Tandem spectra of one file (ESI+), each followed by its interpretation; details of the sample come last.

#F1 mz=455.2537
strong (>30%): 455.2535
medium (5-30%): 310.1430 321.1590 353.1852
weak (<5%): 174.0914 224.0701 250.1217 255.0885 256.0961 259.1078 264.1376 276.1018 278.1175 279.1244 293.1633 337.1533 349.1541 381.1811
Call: Ion C26H35N2O5+, likely [M+H]+ of C26H34N2O5; structure open. Eluted at 5.8 min.
Peak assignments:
  455.2535 = precursor
  381.1811 = C22H25N2O4+ (loss of C4H10O)
  353.1852 = C21H25N2O3+
  337.1533 = C20H21N2O3+
  321.1590 = C20H21N2O2+
  310.1430 = C19H20NO3+
  279.1244 = C18H17NO2+•
  278.1175 = C18H16NO2+
  264.1376 = C18H18NO+
  259.1078 = C14H15N2O3+
  256.0961 = C15H14NO3+
  255.0885 = C15H13NO3+•
  250.1217 = C17H16NO+
  224.0701 = C14H10NO2+
  174.0914 = C11H12NO+

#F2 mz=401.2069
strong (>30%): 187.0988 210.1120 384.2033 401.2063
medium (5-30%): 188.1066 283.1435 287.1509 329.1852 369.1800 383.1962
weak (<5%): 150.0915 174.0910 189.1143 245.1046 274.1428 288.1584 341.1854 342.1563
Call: Ion C22H29N2O5+, likely [M+H]+ of C22H28N2O5; structure open. Eluted at 5.3 min.
Peak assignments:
  401.2063 = precursor
  384.2033 = C22H28N2O4+•
  383.1962 = C22H27N2O4+ (loss of H2O)
  369.1800 = C21H25N2O4+ (loss of CH4O)
  341.1854 = C20H25N2O3+ (loss of C2H4O2)
  329.1852 = C19H25N2O3+ (loss of C3H4O2)
  287.1509 = C17H21NO3+•
  283.1435 = C17H19N2O2+
  210.1120 = C11H16NO3+
  188.1066 = C12H14NO+
  187.0988 = C12H13NO+•
  174.0910 = C11H12NO+

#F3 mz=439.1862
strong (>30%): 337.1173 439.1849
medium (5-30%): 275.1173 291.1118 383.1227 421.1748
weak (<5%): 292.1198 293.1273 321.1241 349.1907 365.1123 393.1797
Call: Best ion formula, uncertain: C24H27N2O6+. Eluted at 5.7 min.
Peak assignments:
  439.1849 = precursor
  421.1748 = C24H25N2O5+ (loss of H2O)
  383.1227 = C20H19N2O6+ (loss of C4H8)
  365.1123 = C20H17N2O5+ (loss of C4H10O)
  337.1173 = C19H17N2O4+
  291.1118 = C18H15N2O2+
  275.1173 = C18H15N2O+

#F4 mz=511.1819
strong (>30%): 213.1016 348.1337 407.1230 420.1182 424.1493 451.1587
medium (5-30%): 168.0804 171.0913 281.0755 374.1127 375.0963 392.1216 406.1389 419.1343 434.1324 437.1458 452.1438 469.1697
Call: Ion C25H27N4O8+, likely [M+H]+ of C25H26N4O8; structure open. Eluted at 6.1 min.
Peak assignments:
  452.1438 = C23H22N3O7+ (loss of C2H5NO)
  437.1458 = C22H21N4O6+ (loss of C3H6O2)
  424.1493 = C22H22N3O6+ (loss of C3H5NO2)
  420.1182 = C22H18N3O6+ (loss of C3H9NO2)
  419.1343 = C22H19N4O5+ (loss of C3H8O3)
  407.1230 = C22H19N2O6+
  406.1389 = C22H20N3O5+
  392.1216 = C18H20N2O8+•
  375.0963 = C21H15N2O5+
  374.1127 = C21H16N3O4+
  348.1337 = C20H18N3O3+
  281.0755 = C12H13N2O6+
  213.1016 = C13H13N2O+
  171.0913 = C11H11N2+
  168.0804 = C12H10N+

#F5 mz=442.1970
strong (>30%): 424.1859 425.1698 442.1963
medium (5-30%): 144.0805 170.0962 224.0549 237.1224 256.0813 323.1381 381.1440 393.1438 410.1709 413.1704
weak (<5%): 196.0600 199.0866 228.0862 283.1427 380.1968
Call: Ion C23H28N3O6+, likely [M+H]+ of C23H27N3O6; structure open. Likely class: Indoles and derivatives. Eluted at 4.9 min.
Peak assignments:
  442.1963 = precursor
  425.1698 = C23H25N2O6+ (loss of NH3)
  424.1859 = C23H26N3O5+ (loss of H2O)
  413.1704 = C22H25N2O6+ (loss of CH3N)
  410.1709 = C22H24N3O5+ (loss of CH4O)
  393.1438 = C22H21N2O5+ (loss of CH7NO)
  381.1440 = C21H21N2O5+ (loss of C2H7NO)
  323.1381 = C19H19N2O3+
  283.1427 = C17H19N2O2+
  256.0813 = C11H14NO6+
  237.1224 = C12H17N2O3+
  224.0549 = C10H10NO5+
  170.0962 = C12H12N+
  144.0805 = C10H10N+

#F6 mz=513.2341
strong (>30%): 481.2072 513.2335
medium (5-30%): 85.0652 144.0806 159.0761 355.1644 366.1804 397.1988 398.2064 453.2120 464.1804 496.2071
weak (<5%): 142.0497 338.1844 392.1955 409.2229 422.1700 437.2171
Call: Ion C26H33N4O7+, likely [M+H]+ of C26H32N4O7; structure open. Eluted at 5.3 min.
Peak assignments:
  513.2335 = precursor
  496.2071 = C26H30N3O7+ (loss of NH3)
  481.2072 = C25H29N4O6+ (loss of CH4O)
  464.1804 = C25H26N3O6+ (loss of CH7NO)
  453.2120 = C24H29N4O5+ (loss of C2H4O2)
  437.2171 = C24H29N4O4+ (loss of C2H4O3)
  422.1700 = C23H24N3O5+ (loss of C3H9NO2)
  409.2229 = C23H29N4O3+
  398.2064 = C22H28N3O4+
  397.1988 = C22H27N3O4+•
  392.1955 = C23H26N3O3+
  366.1804 = C21H24N3O3+
  355.1644 = C20H23N2O4+
  159.0761 = C6H11N2O3+
  144.0806 = C10H10N+
  142.0497 = C6H8NO3+
  85.0652 = C5H9O+

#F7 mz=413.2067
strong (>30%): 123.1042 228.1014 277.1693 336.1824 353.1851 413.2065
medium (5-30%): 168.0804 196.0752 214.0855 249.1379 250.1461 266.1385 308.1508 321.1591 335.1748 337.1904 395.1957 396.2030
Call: The ion is C23H29N2O5+. Eluted at 5.1 min.
Peak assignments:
  413.2065 = precursor
  396.2030 = C23H28N2O4+•
  395.1957 = C23H27N2O4+ (loss of H2O)
  353.1851 = C21H25N2O3+ (loss of C2H4O2)
  337.1904 = C21H25N2O2+ (loss of C2H4O3)
  336.1824 = C21H24N2O2+•
  335.1748 = C21H23N2O2+ (loss of C2H6O3)
  321.1591 = C20H21N2O2+ (loss of C3H8O3)
  308.1508 = C19H20N2O2+•
  277.1693 = C19H21N2+
  266.1385 = C14H20NO4+
  250.1461 = C17H18N2+•
  249.1379 = C17H17N2+
  228.1014 = C14H14NO2+
  214.0855 = C13H12NO2+
  196.0752 = C13H10NO+
  168.0804 = C12H10N+

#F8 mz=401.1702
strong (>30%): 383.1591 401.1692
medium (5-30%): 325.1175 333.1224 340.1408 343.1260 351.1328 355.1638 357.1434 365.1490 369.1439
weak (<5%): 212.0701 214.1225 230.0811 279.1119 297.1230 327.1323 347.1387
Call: Ion C21H25N2O6+, likely [M+H]+ of C21H24N2O6; structure open. Eluted at 5.5 min.
Peak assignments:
  401.1692 = precursor
  383.1591 = C21H23N2O5+ (loss of H2O)
  369.1439 = C20H21N2O5+ (loss of CH4O)
  365.1490 = C21H21N2O4+ (loss of 2 H2O)
  357.1434 = C19H21N2O5+ (loss of C2H4O)
  355.1638 = C20H23N2O4+ (loss of CH2O2)
  351.1328 = C20H19N2O4+ (loss of CH6O2)
  347.1387 = C21H19N2O3+ (loss of 3 H2O)
  333.1224 = C20H17N2O3+ (loss of CH8O3)
  325.1175 = C18H17N2O4+ (loss of C3H8O2)

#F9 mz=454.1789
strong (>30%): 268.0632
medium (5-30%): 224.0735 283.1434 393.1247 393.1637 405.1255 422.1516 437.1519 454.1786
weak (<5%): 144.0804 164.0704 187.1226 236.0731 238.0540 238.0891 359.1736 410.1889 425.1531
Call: Ion C24H28N3O4S+, likely [M+H]+ of C24H27N3O4S; structure open. Eluted at 5.6 min.
Peak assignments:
  454.1786 = precursor
  437.1519 = C24H25N2O4S+ (loss of NH3)
  422.1516 = C23H24N3O3S+ (loss of CH4O)
  405.1255 = C23H21N2O3S+ (loss of CH7NO)
  393.1637 = C23H25N2O2S+ (loss of CH3NO2)
  283.1434 = C17H19N2O2+
  268.0632 = C12H14NO4S+
  224.0735 = C11H14NO2S+
  144.0804 = C10H10N+

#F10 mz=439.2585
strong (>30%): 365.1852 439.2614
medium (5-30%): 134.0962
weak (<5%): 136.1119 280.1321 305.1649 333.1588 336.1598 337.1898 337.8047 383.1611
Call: Ion C26H35N2O4+, likely [M+H]+ of C26H34N2O4; structure open. Eluted at 6.2 min.
Peak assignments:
  439.2614 = precursor
  365.1852 = C22H25N2O3+ (loss of C4H10O)
  134.0962 = C9H12N+

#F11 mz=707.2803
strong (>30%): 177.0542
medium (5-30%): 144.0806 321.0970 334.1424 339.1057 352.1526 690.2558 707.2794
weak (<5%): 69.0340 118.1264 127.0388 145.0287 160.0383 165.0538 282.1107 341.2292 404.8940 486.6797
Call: Ion C37H43N2O12+, likely [M+H]+ of C37H42N2O12; structure open. Likely class: Prenol lipids. Eluted at 5.4 min.
Ranked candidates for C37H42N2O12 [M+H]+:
  C=CC1C(OC2OC(COC(=O)C=Cc3ccc(O)c(OC)c3)C(O)C(O)C2O)OC=C(C(=O)OC)C1CC1NCCc2c1[nH]c1ccccc21 (in silico): 0.09
  C=CC1C(OC2OC(CO)C(O)C(O)C2OC(=O)C=Cc2ccc(O)c(OC)c2)OC=C(C(=O)OC)C1CC1NCCc2c1[nH]c1ccccc21 (in silico): 0.05
  not listed: 0.86
Peak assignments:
  707.2794 = precursor
  334.1424 = C21H20NO3+
  321.0970 = C16H17O7+
  177.0542 = C10H9O3+
  165.0538 = C9H9O3+
  144.0806 = C10H10N+
  127.0388 = C6H7O3+

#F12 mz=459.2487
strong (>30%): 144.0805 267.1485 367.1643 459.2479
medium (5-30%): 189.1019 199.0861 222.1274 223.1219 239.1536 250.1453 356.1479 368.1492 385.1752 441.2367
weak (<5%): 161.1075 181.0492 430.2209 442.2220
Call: Ion C25H35N2O6+, likely [M+H]+ of C25H34N2O6; structure open. Eluted at 5.7 min.
Peak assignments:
  459.2479 = precursor
  442.2220 = C25H32NO6+ (loss of NH3)
  441.2367 = C25H33N2O5+ (loss of H2O)
  430.2209 = C24H32NO6+ (loss of CH3N)
  385.1752 = C21H25N2O5+ (loss of C4H10O)
  356.1479 = C20H22NO5+
  267.1485 = C17H19N2O+
  239.1536 = C16H19N2+
  223.1219 = C15H15N2+
  222.1274 = C16H16N+
  199.0861 = C12H11N2O+
  189.1019 = C11H13N2O+
  181.0492 = C9H9O4+
  144.0805 = C10H10N+

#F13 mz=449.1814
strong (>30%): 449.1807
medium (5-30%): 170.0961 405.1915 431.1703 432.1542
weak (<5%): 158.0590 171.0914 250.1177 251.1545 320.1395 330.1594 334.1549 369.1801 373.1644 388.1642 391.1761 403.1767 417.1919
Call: The ion is C24H25N4O5+. Eluted at 5.0 min.
Peak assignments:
  449.1807 = precursor
  432.1542 = C24H22N3O5+ (loss of NH3)
  431.1703 = C24H23N4O4+ (loss of H2O)
  405.1915 = C23H25N4O3+ (loss of CO2)
  403.1767 = C23H23N4O3+ (loss of CH2O2)
  391.1761 = C22H23N4O3+ (loss of C2H2O2)
  388.1642 = C23H22N3O3+ (loss of CH3NO2)
  373.1644 = C22H21N4O2+ (loss of C2H4O3)
  334.1549 = C20H20N3O2+
  330.1594 = C21H20N3O+
  320.1395 = C19H18N3O2+
  251.1545 = C17H19N2+
  250.1177 = C12H16N3O3+
  171.0914 = C11H11N2+
  170.0961 = C12H12N+
  158.0590 = C10H8NO+

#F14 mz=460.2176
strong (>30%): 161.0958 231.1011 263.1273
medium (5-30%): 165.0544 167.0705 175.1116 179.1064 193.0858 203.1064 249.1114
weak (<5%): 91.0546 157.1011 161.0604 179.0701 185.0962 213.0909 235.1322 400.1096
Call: Ion C21H34NO10+, likely [M+NH4]+ of C21H30O10; structure open. Eluted at 5.4 min.
Peak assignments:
  263.1273 = C15H19O4+
  249.1114 = C14H17O4+
  231.1011 = C14H15O3+
  203.1064 = C13H15O2+
  193.0858 = C11H13O3+
  179.1064 = C11H15O2+
  175.1116 = C12H15O+
  167.0705 = C9H11O3+
  165.0544 = C9H9O3+
  161.0958 = C11H13O+
  157.1011 = C12H13+

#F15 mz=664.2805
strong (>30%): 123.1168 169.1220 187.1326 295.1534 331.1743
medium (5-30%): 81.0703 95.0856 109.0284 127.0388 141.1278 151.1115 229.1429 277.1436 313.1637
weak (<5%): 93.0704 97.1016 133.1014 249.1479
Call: Formula C29H42O16 ([M+NH4]+), rings plus double bonds: 9. No structure assigned. Eluted at 4.9 min.
Peak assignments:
  331.1743 = C16H27O7+
  313.1637 = C16H25O6+
  295.1534 = C16H23O5+
  277.1436 = C16H21O4+
  229.1429 = C12H21O4+
  187.1326 = C10H19O3+
  169.1220 = C10H17O2+
  151.1115 = C10H15O+
  141.1278 = C9H17O+
  127.0388 = C6H7O3+
  123.1168 = C9H15+
  109.0284 = C6H5O2+
  95.0856 = C7H11+
  93.0704 = C7H9+
  81.0703 = C6H9+

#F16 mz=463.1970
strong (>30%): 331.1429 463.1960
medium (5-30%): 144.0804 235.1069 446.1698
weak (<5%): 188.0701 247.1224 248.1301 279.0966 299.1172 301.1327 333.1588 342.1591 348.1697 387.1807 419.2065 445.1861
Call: The ion is C25H27N4O5+. Eluted at 5.1 min.
Peak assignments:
  463.1960 = precursor
  446.1698 = C25H24N3O5+ (loss of NH3)
  331.1429 = C21H19N2O2+
  235.1069 = C12H15N2O3+
  144.0804 = C10H10N+

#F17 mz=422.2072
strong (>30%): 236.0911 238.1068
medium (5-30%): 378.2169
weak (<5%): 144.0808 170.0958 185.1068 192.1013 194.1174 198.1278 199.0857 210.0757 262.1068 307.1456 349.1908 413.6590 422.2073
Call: Ion C24H28N3O4+, likely [M+H]+ of C24H27N3O4; structure open. Eluted at 5.2 min.
Peak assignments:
  422.2073 = precursor
  378.2169 = C23H28N3O2+ (loss of CO2)
  238.1068 = C12H16NO4+
  236.0911 = C12H14NO4+

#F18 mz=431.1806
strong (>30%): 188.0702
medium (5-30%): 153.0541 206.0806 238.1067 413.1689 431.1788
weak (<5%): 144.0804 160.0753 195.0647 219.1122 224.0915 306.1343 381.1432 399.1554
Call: Ion C22H27N2O7+, likely [M+H]+ of C22H26N2O7; structure open. Eluted at 5.6 min.
Ranked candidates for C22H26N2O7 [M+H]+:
  COC(=O)C1=COC(C)C2CN(CCC3(O)C(=O)Nc4cc(OC)ccc43)C(=O)CC12 (in silico): 0.07
  COC(=O)C1=COC(C)C2CN(CCC3(O)C(=O)Nc4ccc(OC)cc43)C(=O)CC12 (in silico): 0.03
  not listed: 0.90
Peak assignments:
  431.1788 = precursor
  413.1689 = C22H25N2O6+ (loss of H2O)
  238.1067 = C12H16NO4+
  206.0806 = C11H12NO3+
  188.0702 = C11H10NO2+
  153.0541 = C8H9O3+

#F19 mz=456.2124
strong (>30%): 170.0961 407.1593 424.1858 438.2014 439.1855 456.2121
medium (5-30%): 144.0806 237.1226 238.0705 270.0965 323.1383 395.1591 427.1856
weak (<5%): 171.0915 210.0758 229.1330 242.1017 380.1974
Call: Ion C24H30N3O6+, likely [M+H]+ of C24H29N3O6; structure open. Eluted at 5.0 min.
Peak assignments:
  456.2121 = precursor
  439.1855 = C24H27N2O6+ (loss of NH3)
  438.2014 = C24H28N3O5+ (loss of H2O)
  427.1856 = C23H27N2O6+ (loss of CH3N)
  424.1858 = C23H26N3O5+ (loss of CH4O)
  407.1593 = C23H23N2O5+ (loss of CH7NO)
  395.1591 = C22H23N2O5+ (loss of C2H7NO)
  323.1383 = C19H19N2O3+
  270.0965 = C12H16NO6+
  242.1017 = C11H16NO5+
  238.0705 = C11H12NO5+
  237.1226 = C12H17N2O3+
  170.0961 = C12H12N+
  144.0806 = C10H10N+

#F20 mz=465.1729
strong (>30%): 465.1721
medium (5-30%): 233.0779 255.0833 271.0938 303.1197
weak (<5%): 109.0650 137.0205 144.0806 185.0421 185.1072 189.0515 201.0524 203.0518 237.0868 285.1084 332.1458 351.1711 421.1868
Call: Ion C21H30NaO10+, likely [M+Na]+ of C21H30O10; structure open. Likely class: Prenol lipids. Eluted at 5.5 min.
Peak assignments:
  465.1721 = precursor
  303.1197 = C15H20NaO5+
  285.1084 = C15H18NaO4+
  271.0938 = C14H16NaO4+
  255.0833 = C10H16NaO6+
  233.0779 = C11H14NaO4+
  201.0524 = C10H10NaO3+

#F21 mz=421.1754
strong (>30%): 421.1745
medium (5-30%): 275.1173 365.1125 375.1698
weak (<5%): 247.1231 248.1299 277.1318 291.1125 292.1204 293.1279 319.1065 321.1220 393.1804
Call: The ion is C24H25N2O5+. Likely class: Camptothecins. Eluted at 5.7 min.
Peak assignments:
  421.1745 = precursor
  393.1804 = C23H25N2O4+ (loss of CO)
  375.1698 = C23H23N2O3+ (loss of CH2O2)
  365.1125 = C20H17N2O5+ (loss of C4H8)
  321.1220 = C19H17N2O3+
  319.1065 = C19H15N2O3+
  293.1279 = C18H17N2O2+
  291.1125 = C18H15N2O2+
  275.1173 = C18H15N2O+

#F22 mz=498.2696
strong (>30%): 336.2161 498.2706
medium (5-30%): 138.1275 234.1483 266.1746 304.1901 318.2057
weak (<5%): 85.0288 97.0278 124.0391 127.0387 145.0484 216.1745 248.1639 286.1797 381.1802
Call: Ion C25H40NO9+, likely [M+H]+ of C25H39NO9; structure open. Eluted at 4.9 min.
Ranked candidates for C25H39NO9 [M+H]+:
  C=CC1C(OC2OC(CO)C(O)C(O)C2O)OC=C(C(=O)OC)C1CC1NCCC2CCCCC21 (in silico): 0.18
  not listed: 0.82
Peak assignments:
  498.2706 = precursor
  336.2161 = C19H30NO4+
  318.2057 = C19H28NO3+
  304.1901 = C18H26NO3+
  286.1797 = C18H24NO2+
  266.1746 = C15H24NO3+
  248.1639 = C15H22NO2+
  234.1483 = C14H20NO2+
  138.1275 = C9H16N+

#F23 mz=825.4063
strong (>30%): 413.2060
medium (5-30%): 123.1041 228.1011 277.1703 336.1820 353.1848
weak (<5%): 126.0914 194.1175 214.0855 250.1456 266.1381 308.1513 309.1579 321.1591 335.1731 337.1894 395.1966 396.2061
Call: The ion is C46H57N4O10+. Eluted at 5.1 min.
Peak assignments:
  413.2060 = C23H29N2O5+
  396.2061 = C26H26N3O+
  353.1848 = C21H25N2O3+
  336.1820 = C21H24N2O2+•
  277.1703 = C19H21N2+
  228.1011 = C14H14NO2+

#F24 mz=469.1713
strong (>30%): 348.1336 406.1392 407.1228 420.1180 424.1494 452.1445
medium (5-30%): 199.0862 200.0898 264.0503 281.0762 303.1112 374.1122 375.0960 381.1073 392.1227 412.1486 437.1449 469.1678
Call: Ion C23H25N4O7+, likely [M+H]+ of C23H24N4O7; structure open. Eluted at 5.8 min.
Peak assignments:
  469.1678 = precursor
  452.1445 = C23H22N3O7+ (loss of NH3)
  437.1449 = C22H21N4O6+ (loss of CH4O)
  424.1494 = C22H22N3O6+ (loss of CH3NO)
  420.1180 = C22H18N3O6+ (loss of CH7NO)
  412.1486 = C21H22N3O6+ (loss of C2H3NO)
  407.1228 = C22H19N2O6+ (loss of CH6N2O)
  406.1392 = C22H20N3O5+ (loss of CH5NO2)
  392.1227 = C21H18N3O5+ (loss of C2H7NO2)
  381.1073 = C20H17N2O6+ (loss of C3H8N2O)
  375.0960 = C21H15N2O5+ (loss of C2H10N2O2)
  374.1122 = C21H16N3O4+ (loss of C2H9NO3)
  348.1336 = C20H18N3O3+
  281.0762 = C12H13N2O6+
  264.0503 = C12H10NO6+
  200.0898 = C7H12N4O3+•
  199.0862 = C12H11N2O+

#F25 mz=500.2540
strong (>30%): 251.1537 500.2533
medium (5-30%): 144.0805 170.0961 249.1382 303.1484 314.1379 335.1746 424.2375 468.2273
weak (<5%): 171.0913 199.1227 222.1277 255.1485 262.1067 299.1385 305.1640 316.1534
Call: The ion is C30H34N3O4+. Eluted at 6.0 min.
Peak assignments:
  500.2533 = precursor
  468.2273 = C29H30N3O3+ (loss of CH4O)
  424.2375 = C28H30N3O+ (loss of C2H4O3)
  335.1746 = C21H23N2O2+
  314.1379 = C18H20NO4+
  303.1484 = C20H19N2O+
  262.1067 = C14H16NO4+
  251.1537 = C17H19N2+
  249.1382 = C17H17N2+
  170.0961 = C12H12N+
  144.0805 = C10H10N+

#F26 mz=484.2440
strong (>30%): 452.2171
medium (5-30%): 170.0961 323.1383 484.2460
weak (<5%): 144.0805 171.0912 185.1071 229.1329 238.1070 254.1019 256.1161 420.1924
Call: Ion C26H34N3O6+, likely [M+H]+ of C26H33N3O6; structure open. Eluted at 4.8 min.
Peak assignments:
  484.2460 = precursor
  452.2171 = C25H30N3O5+ (loss of CH4O)
  323.1383 = C19H19N2O3+
  170.0961 = C12H12N+

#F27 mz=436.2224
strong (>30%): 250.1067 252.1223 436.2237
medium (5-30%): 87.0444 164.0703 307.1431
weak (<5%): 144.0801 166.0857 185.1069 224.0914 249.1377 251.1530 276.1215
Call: The ion is C25H30N3O4+. Eluted at 5.2 min.
Peak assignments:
  436.2237 = precursor
  307.1431 = C19H19N2O2+
  252.1223 = C13H18NO4+
  250.1067 = C13H16NO4+
  185.1069 = C12H13N2+
  164.0703 = C9H10NO2+
  87.0444 = C4H7O2+

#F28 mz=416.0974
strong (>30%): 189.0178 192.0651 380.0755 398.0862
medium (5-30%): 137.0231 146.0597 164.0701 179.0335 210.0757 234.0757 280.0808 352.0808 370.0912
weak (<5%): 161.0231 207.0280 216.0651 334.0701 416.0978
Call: The ion is C20H18NO9+. Eluted at 5.6 min.
Peak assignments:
  416.0978 = precursor
  398.0862 = C20H16NO8+ (loss of H2O)
  380.0755 = C20H14NO7+ (loss of 2 H2O)
  370.0912 = C19H16NO7+ (loss of CH2O2)
  352.0808 = C19H14NO6+ (loss of CH2O2 + H2O)
  280.0808 = C13H14NO6+
  234.0757 = C12H12NO4+
  216.0651 = C12H10NO3+
  210.0757 = C10H12NO4+
  192.0651 = C10H10NO3+
  179.0335 = C9H7O4+
  164.0701 = C9H10NO2+
  146.0597 = C9H8NO+
  137.0231 = C7H5O3+

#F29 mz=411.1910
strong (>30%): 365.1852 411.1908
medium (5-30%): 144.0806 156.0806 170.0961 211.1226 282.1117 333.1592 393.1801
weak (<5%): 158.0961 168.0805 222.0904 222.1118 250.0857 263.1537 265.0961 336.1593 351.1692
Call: Ion C23H27N2O5+, likely [M+H]+ of C23H26N2O5; structure open. Eluted at 5.3 min.
Peak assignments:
  411.1908 = precursor
  393.1801 = C23H25N2O4+ (loss of H2O)
  365.1852 = C22H25N2O3+ (loss of CH2O2)
  351.1692 = C21H23N2O3+ (loss of C2H4O2)
  336.1593 = C21H22NO3+ (loss of C2H5NO2)
  333.1592 = C21H21N2O2+ (loss of C2H6O3)
  282.1117 = C17H16NO3+
  265.0961 = C16H13N2O2+
  263.1537 = C18H19N2+
  250.0857 = C16H12NO2+
  222.1118 = C12H16NO3+
  222.0904 = C15H12NO+
  211.1226 = C14H15N2+
  170.0961 = C12H12N+
  168.0805 = C12H10N+
  158.0961 = C11H12N+
  156.0806 = C11H10N+
  144.0806 = C10H10N+

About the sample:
Organism: Phyla scaberrima
Acquired on: Orbitrap Fusion
Setting: botanical garden, adult live plants
Material: stem
Study: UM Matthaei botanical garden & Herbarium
Keywords: Plant peptides
Accession: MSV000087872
